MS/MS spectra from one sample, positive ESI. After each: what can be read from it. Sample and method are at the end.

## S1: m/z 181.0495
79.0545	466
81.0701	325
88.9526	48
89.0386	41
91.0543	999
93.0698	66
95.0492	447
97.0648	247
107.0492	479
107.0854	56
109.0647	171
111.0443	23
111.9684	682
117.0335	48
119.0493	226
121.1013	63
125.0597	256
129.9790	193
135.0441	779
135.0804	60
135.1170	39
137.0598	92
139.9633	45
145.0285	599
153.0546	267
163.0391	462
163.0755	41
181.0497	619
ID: Composition C9H9O4+; not identified further. tR 28 s.
Peak formulas, by exact mass: 181.0497 = C9H9O4+ (precursor); 163.0391 = C9H7O3+ loss of H2O; 153.0546 = C8H9O3+ loss of CO; 145.0285 = C9H5O2+ loss of 2 H2O; 137.0598 = C8H9O2+ loss of CO2; 135.0441 = C8H7O2+ loss of CH2O2; 125.0597 = C7H9O2+ loss of C2O2; 119.0493 = C8H7O+ loss of CH2O3; 117.0335 = C8H5O+ loss of CH2O2 + H2O; 109.0647 = C7H9O+ loss of C2O3; 107.0492 = C7H7O+ loss of C2H2O3; 97.0648 = C6H9O+ loss of C3O3; 95.0492 = C6H7O+ loss of C3H2O3; 93.0698 = C7H9+ loss of C2O4; 91.0543 = C7H7+ loss of C2H2O4; 89.0386 = C7H5+ loss of C2H4O4; 81.0701 = C6H9+ loss of C3O4; 79.0545 = C6H7+

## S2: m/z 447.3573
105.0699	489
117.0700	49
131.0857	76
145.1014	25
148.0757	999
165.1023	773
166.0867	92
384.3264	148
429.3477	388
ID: Ion C27H47N2O3+, likely [M+H]+ of C27H46N2O3; structure open. tR 353 s.
Peak formulas, by exact mass: 429.3477 = C27H45N2O2+ loss of H2O; 384.3264 = C26H42NO+ loss of CH5NO2; 166.0867 = C9H12NO2+; 165.1023 = C9H13N2O+; 148.0757 = C9H10NO+; 131.0857 = C10H11+; 117.0700 = C9H9+; 105.0699 = C8H9+

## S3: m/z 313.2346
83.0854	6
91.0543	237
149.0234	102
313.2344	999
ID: Ion C16H34NaO4+, likely [M+Na]+ of C16H34O4; structure open. Another ion of the same compound would help confirm this. tR 358 s.
Peak formulas, by exact mass: 313.2344 = C16H34NaO4+ (precursor); 91.0543 = C7H7+

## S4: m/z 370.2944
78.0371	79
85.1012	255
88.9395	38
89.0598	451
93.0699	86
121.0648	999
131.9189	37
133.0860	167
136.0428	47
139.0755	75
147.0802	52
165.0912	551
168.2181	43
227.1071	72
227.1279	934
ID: Ion C21H40NO4+, likely [M+NH4]+ of C21H36O4; structure open. Class: Phenol ethers. tR 368 s.
Structure candidates for C21H36O4 [M+NH4]+, most likely first: CCCCCCC(C)(C)c1ccc(OCCOCCOCCO)cc1 (29%); other (71%)
Peak formulas, by exact mass: 227.1279 = C12H19O4+; 165.0912 = C10H13O2+; 147.0802 = C10H11O+; 139.0755 = C8H11O2+; 121.0648 = C8H9O+; 93.0699 = C7H9+; 85.1012 = C6H13+

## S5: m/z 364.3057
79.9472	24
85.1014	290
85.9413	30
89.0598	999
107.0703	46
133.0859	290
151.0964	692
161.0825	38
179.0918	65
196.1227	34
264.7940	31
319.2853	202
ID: Composition C19H42NO5+; not identified further. tR 385 s.
Peak formulas, by exact mass: 319.2853 = C18H39O4+ loss of CH3NO; 179.0918 = C7H15O5+; 151.0964 = C6H15O4+; 107.0703 = C4H11O3+; 85.1014 = C6H13+

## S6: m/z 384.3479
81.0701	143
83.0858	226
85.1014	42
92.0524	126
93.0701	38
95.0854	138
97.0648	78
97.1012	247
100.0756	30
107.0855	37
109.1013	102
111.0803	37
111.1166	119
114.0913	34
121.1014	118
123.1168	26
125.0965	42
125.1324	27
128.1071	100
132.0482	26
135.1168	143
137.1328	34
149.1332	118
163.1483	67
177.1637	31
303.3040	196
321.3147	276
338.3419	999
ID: Ion C23H46NO3+, likely [M+H]+ of C23H45NO3; structure open. tR 402 s.
Structure candidates for C23H45NO3 [M+H]+, most likely first: 23-amino-23-oxotricosanoic acid, NC(=O)CCCCCCCCCCCCCCCCCCCCCC(=O)O (14%); other (86%)
Peak formulas, by exact mass: 338.3419 = C22H44NO+ loss of CH2O2; 321.3147 = C22H41O+ loss of CH5NO2; 303.3040 = C22H39+ loss of CH7NO3; 163.1483 = C12H19+; 149.1332 = C11H17+; 135.1168 = C10H15+; 128.1071 = C7H14NO+; 125.0965 = C8H13O+; 121.1014 = C9H13+; 111.1166 = C8H15+; 109.1013 = C8H13+; 97.1012 = C7H13+; 97.0648 = C6H9O+; 95.0854 = C7H11+; 85.1014 = C6H13+; 83.0858 = C6H11+; 81.0701 = C6H9+

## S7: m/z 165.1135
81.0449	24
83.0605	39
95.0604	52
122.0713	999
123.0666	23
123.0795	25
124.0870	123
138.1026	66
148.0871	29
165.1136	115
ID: Composition C8H13N4+; not identified further. tR 450 s.
Peak formulas, by exact mass: 165.1136 = C8H13N4+ (precursor); 138.1026 = C7H12N3+ loss of HCN; 124.0870 = C6H10N3+ loss of C2H3N; 122.0713 = C6H8N3+ loss of C2H5N; 95.0604 = C5H7N2+ loss of C3H6N2

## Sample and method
Instrument: Q Exactive
Sample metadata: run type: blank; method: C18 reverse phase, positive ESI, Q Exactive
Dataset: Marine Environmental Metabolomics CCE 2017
